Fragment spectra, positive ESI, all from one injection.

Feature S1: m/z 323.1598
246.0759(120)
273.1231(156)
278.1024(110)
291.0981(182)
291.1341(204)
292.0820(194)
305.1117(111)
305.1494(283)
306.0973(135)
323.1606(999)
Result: Ion formula C16H23N2O5+; adduct and structure open. (p = 0.98). RT 221 s.
Peak assignments: 246.0759 C13H12NO4+ (C3H11NO lost); 273.1231 C15H17N2O3+ (CH6O2 lost); 278.1024 C14H16NO5+ (C2H7N lost); 291.1341 C15H19N2O4+ (CH4O lost); 305.1494 C16H21N2O4+ (H2O lost); 323.1606 precursor

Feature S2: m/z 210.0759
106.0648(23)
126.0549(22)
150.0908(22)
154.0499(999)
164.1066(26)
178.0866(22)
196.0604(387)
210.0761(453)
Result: Ion C10H12NO4+, likely [M+H]+ of C10H11NO4; structure open. (p = 0.78). RT 346 s.
Peak assignments: 154.0499 C7H8NO3+ (C3H4O lost); 196.0604 C9H10NO4+ (CH2 lost); 210.0761 precursor

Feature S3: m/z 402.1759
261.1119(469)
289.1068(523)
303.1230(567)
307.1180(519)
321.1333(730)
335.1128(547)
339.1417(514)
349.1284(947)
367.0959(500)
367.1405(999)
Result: Unassigned. RT 247 s.

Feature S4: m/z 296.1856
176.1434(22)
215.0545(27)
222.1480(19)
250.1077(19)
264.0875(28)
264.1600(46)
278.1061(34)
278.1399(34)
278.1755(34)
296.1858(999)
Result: Ion formula C16H26NO4+; adduct and structure open. (p = 0.99). RT 217 s.
Peak assignments: 176.1434 C12H18N+ (C4H8O4 lost); 222.1480 C13H20NO2+ (C3H6O2 lost); 264.1600 C15H22NO3+ (CH4O lost); 278.1755 C16H24NO3+ (H2O lost); 296.1858 precursor

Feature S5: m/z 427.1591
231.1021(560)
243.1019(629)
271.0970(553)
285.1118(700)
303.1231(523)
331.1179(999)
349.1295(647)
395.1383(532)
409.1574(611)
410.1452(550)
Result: Ion C20H27O10+, likely [M+H]+ of C20H26O10; structure open. (p = 0.92). RT 277 s.
Peak assignments: 231.1021 C14H15O3+ (C6H12O7 lost); 243.1019 C15H15O3+ (C5H12O7 lost); 285.1118 C17H17O4+ (C3H10O6 lost); 303.1231 C17H19O5+ (C3H8O5 lost); 331.1179 C18H19O6+ (C2H8O4 lost)

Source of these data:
Source given for the study: environmental samples
Mass spectrometer: Q Exactive
Run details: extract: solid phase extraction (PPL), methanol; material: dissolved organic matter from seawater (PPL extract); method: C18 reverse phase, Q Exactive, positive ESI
Data set: Lab ETNP 2017 and 2018
Repository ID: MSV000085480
